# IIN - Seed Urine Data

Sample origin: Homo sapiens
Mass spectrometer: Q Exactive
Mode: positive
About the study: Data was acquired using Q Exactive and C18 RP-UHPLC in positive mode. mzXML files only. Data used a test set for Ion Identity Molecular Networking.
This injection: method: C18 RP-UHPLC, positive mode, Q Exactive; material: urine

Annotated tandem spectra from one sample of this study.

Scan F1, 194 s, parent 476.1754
strong (>30%): 165.0546 [C9H9O3+] 223.0965 [C12H15O4+] 265.1066 [C14H17O5+] 283.1170 [C14H19O6+]
medium (5-30%): 203.1097 205.0859 [C12H13O3+] 423.1283 [C20H23O10+ (loss of 2 H2O + NH3)]
weak (<5%): 114.0661 224.1000 284.1206
-> Ion C20H30NO12+, likely [M+NH4]+ of C20H26O12; structure open.

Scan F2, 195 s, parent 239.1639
strong (>30%): 95.0855 [C7H11+] 119.0855 [C9H11+] 133.1010 [C10H13+] 161.1325 [C12H17+ (loss of C2H6O3)] 175.1118 [C12H15O+ (loss of C2H8O2)] 175.1481 [C13H19+ (loss of CH2O2 + H2O)] 193.1587 [C13H21O+ (loss of CH2O2)] 203.1065 203.1431 [C14H19O+ (loss of 2 H2O)] 221.1534 [C14H21O2+ (loss of H2O)]
-> Level 3: related to the [M+H-H2O]+ ion of 5-hydroxyculmorin, CC1(C)C(O)CCC2(C)C3C(O)CC2(C)C(O)C31, with +O -CH2 (+1.9793 Da). Ion formula C14H23O3+. The scaffold is a hypothesis.

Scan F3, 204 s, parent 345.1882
strong (>30%): 273.1668 [C12H26NaO5+ (loss of C3H4O2)] 345.1885 [C15H30NaO7+ (precursor)]
medium (5-30%): 72.0810 85.0284 [C4H5O2+] 264.1591 265.1623
weak (<5%): 81.0700 [C6H9+] 95.0855 147.1171 274.1702
-> Ion C15H30NaO7+, likely [M+Na]+ of C15H30O7; structure open. Class: Organooxygen compounds. This ion alone may not settle the call.

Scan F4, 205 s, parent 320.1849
strong (>30%): 102.0913 [C5H12NO+] 165.0910 [C10H13O2+] 320.1853 [C18H26NO4+ (precursor)]
medium (5-30%): 81.0701 [C6H9+] 84.0808 [C5H10N+] 85.0285 [C4H5O2+] 123.0439 [C7H7O2+] 159.0805 [C11H11O+] 198.1486 [C11H20NO2+] 201.0912 [C13H13O2+]
-> Ion formula C18H26NO4+; adduct and structure open.

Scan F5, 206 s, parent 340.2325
strong (>30%): 59.0496 [C3H7O+] 131.0703 [C6H11O3+]
medium (5-30%): 103.0753 [C5H11O2+] 114.0662 117.0911 [C6H13O2+] 189.0547 257.0695 260.1279 323.2057 [C15H31O7+ (loss of NH3)]
weak (<5%): 189.1122
-> Ion C15H34NO7+, likely [M+NH4]+ of C15H30O7; structure open.
Structure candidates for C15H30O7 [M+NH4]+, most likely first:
- 0.13 CC(O)COC(C)COC(C)COC(C)COC(C)C(=O)O (in silico)
- 0.87 other

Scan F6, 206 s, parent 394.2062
strong (>30%): 147.1168 [C11H15+] 165.1274 [C11H17O+] 183.1379 [C11H19O2+]
medium (5-30%): 81.0699 [C6H9+] 99.0804 [C6H11O+] 114.0663 123.1168 [C9H15+] 137.1324 [C10H17+] 201.1482 [C11H21O3+] 262.0529
-> Ion C17H32NO9+, likely [M+NH4]+ of C17H28O9; structure open.

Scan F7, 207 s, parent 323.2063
strong (>30%): 59.0496 [C3H7O+] 131.0702 [C6H11O3+]
medium (5-30%): 103.0753 [C5H11O2+] 108.0807 168.1019 180.1017
weak (<5%): 117.0909 132.0731 165.0907 305.1789
-> Ion C15H31O7+, likely [M+H]+ of C15H30O7; structure open. Class: Organooxygen compounds.
Structure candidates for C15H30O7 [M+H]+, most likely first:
- 0.16 CC(O)COC(C)COC(C)COC(C)COC(C)C(=O)O (in silico)
- 0.03 CC(O)COC(C)COC(C)COC(C)COCCC(=O)O
- 0.81 other

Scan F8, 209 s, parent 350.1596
strong (>30%): 85.0285 [C4H5O2+] 125.0233 [C6H5O3+]
medium (5-30%): 61.0400 95.0854 [C7H11+] 147.1169 [C11H15+] 161.0961 [C11H13O+] 207.0656 [C11H11O4+] 207.1376 [C13H19O2+] 291.0862 [C15H15O6+ (loss of C3H9N)] 350.1592 [C18H24NO6+ (precursor)]
-> Ion formula C18H24NO6+; adduct and structure open.

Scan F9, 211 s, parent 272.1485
strong (>30%): 84.0445 [C4H6NO+] 97.1012 [C7H13+] 130.0499 [C5H8NO3+] 148.0604 [C5H10NO4+] 207.1380
medium (5-30%): 55.0547 [C4H7+] 102.0550 [C4H8NO2+] 125.0961 [C8H13O+] 147.1168 [C11H15+] 189.1274
-> Best ion formula, uncertain: C13H22NO5+. Class: Carboxylic acids and derivatives.

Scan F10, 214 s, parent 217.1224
strong (>30%): 133.0647 [C9H9O+ (loss of C5H8O)] 171.1167 [C13H15+ (loss of CH2O2)] 199.1116 [C14H15O+ (loss of H2O)] 217.1224 [C14H17O2+ (precursor)]
medium (5-30%): 83.0492 [C5H7O+] 105.0698 [C8H9+] 129.0698 [C10H9+ (loss of C4H8O2)] 143.0855 [C11H11+ (loss of C3H6O2)] 157.1013 [C12H13+ (loss of C2H4O2)] 189.1272 [C13H17O+ (loss of CO)]
-> Ion formula C14H17O2+; adduct and structure open.

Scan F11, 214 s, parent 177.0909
strong (>30%): 79.0543 [C6H7+ (loss of C5H6O2)] 107.0854 [C8H11+ (loss of C3H2O2)] 117.0698 [C9H9+ (loss of C2H4O2)] 131.0854 [C10H11+ (loss of CH2O2)] 133.1011 [C10H13+ (loss of CO2)] 149.0961 [C10H13O+ (loss of CO)] 177.0908 [C11H13O2+ (precursor)]
medium (5-30%): 93.0698 [C7H9+ (loss of C4H4O2)] 105.0698 [C8H9+ (loss of C3H4O2)] 135.0803 [C9H11O+ (loss of C2H2O)]
-> Ion formula C11H13O2+; adduct and structure open.

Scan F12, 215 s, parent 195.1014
strong (>30%): 93.0698 [C7H9+] 107.0855 [C8H11+ (loss of C3H4O3)] 133.1010 [C10H13+ (loss of CH2O3)] 135.1167 149.0961 [C10H13O+ (loss of CH2O2)] 177.0909 [C11H13O2+ (loss of H2O)]
medium (5-30%): 79.0543 [C6H7+] 117.0698 [C9H9+ (loss of C2H6O3)] 131.0854 [C10H11+ (loss of CH2O2 + H2O)] 135.0803 [C9H11O+ (loss of C2H4O2)]
-> Ion formula C11H15O3+; adduct and structure open.

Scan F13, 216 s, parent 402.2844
strong (>30%): 162.1124 [C7H16NO3+]
medium (5-30%): 60.0812 [C3H10N+] 85.0285 [C4H5O2+] 209.1171 [C12H17O3+] 242.0845 344.1164 402.2848 [C21H40NO6+ (precursor)]
weak (<5%): 95.0856 [C7H11+] 121.1012 [C9H13+] 260.0949
-> Ion C21H40NO6+, likely [M+H]+ of C21H39NO6; structure open. Class: Fatty Acyls.

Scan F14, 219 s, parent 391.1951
strong (>30%): 149.0233 [C8H5O3+] 161.1324 [C12H17+] 179.1429 [C12H19O+] 197.1535 [C12H21O2+]
medium (5-30%): 71.0858 [C5H11+] 81.0700 [C6H9+] 95.0855 [C7H11+] 119.0855 [C9H11+] 135.1168 [C10H15+] 137.1325 [C10H17+]
-> Ion C18H31O9+, likely [M+H]+ of C18H30O9; structure open.

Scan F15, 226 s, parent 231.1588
strong (>30%): 93.0698 [C7H9+] 95.0854 [C7H11+] 113.0960 [C7H13O+] 135.1167 [C10H15+ (loss of C2H8O4)] 177.1274 [C12H17O+ (loss of 3 H2O)]
medium (5-30%): 81.0700 [C6H9+] 107.0855 [C8H11+] 149.1325 [C11H17+ (loss of CH6O4)] 159.1169 [C12H15+ (loss of H8O4)] 195.1379 [C12H19O2+ (loss of 2 H2O)]
-> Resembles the [M+H]+ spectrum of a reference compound (CC(O)CCC(O)CC1CCC(=O)O1, m/z 203.1278); the precursor differs by +C2H4. That gives C12H22O4 ([M+H]+). The link is tentative.

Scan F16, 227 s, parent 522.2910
strong (>30%): 109.1012 [C8H13+] 275.2000 [C18H27O2+] 293.2105 [C18H29O3+]
medium (5-30%): 107.0854 [C8H11+] 121.1012 [C9H13+] 145.1010 [C11H13+] 185.1171 [C10H17O3+] 257.1897 [C18H25O+] 311.2217 [C18H31O4+] 345.2057 [C21H29O4+]
-> Ion C24H44NO11+, likely [M+NH4]+ of C24H40O11; structure open. Class: Fatty Acyls.

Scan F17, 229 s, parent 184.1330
strong (>30%): 114.1277 [C7H16N+ (loss of C3H2O2)] 126.0913 [C7H12NO+ (loss of C3H6O)]
medium (5-30%): 125.1072
weak (<5%): 84.9599 100.0757 109.0648 138.0914 [C8H12NO+ (loss of C2H6O)] 143.1176 149.0710 156.1381 [C9H18NO+ (loss of CO)]
-> Ion formula C10H18NO2+; adduct and structure open.
Structure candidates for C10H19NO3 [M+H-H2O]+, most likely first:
- 0.29 N-Acetylaminooctanoic acid, CCCCCCC(NC(C)=O)C(=O)O
- 0.71 other

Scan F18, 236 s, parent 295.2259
strong (>30%): 67.0546 [C5H7+] 81.0700 [C6H9+] 93.0699 [C7H9+] 95.0854 [C7H11+] 107.0855 [C8H11+] 119.0855 [C9H11+] 121.1011 [C9H13+] 131.0855 [C10H11+] 149.0961 [C10H13O+] 277.2155 [C18H29O2+ (loss of H2O)]
-> Level 3: related to the [M+H-H2O]+ ion of 5-hydroxyculmorin, CC1(C)C(O)CCC2(C)C3C(O)CC2(C)C(O)C31, with +C3H6O (+58.0419 Da). That gives C18H31O3+. Treat the relationship as a lead only.

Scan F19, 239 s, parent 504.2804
strong (>30%): 114.0662 257.1895 [C18H25O+] 275.2001 [C18H27O2+] 293.2106 [C18H29O3+]
medium (5-30%): 95.0855 [C7H11+] 133.1011 [C10H13+] 145.1012 [C11H13+] 161.0962 [C11H13O+] 173.1323 [C13H17+] 239.1795 [C18H23+]
-> Ion C24H42NO10+, likely [M+NH4]+ of C24H38O10; structure open.

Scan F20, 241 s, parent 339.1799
strong (>30%): 81.0699 [C6H9+] 85.0284 [C4H5O2+] 93.0698 [C7H9+] 95.0856 [C7H11+] 119.0854 [C9H11+] 285.1476 [C18H21O3+ (loss of 3 H2O)] 303.1585 [C18H23O4+ (loss of 2 H2O)] 303.1952 339.1794 [C18H27O6+ (precursor)]
medium (5-30%): 133.1011 [C10H13+]
-> Ion C18H27O6+, likely [M+H]+ of C18H26O6; structure open.
Structure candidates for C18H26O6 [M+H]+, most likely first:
- 0.07 1,8-bis(6-oxooxan-3-yl)octane-3,6-dione, O=C(CCC(=O)CCC1CCC(=O)OC1)CCC1CCC(=O)OC1
- 0.03 3-[10-(2,5-dioxooxolan-3-yl)decyl]oxolane-2,5-dione, O=C1CC(CCCCCCCCCCC2CC(=O)OC2=O)C(=O)O1
- 0.90 other
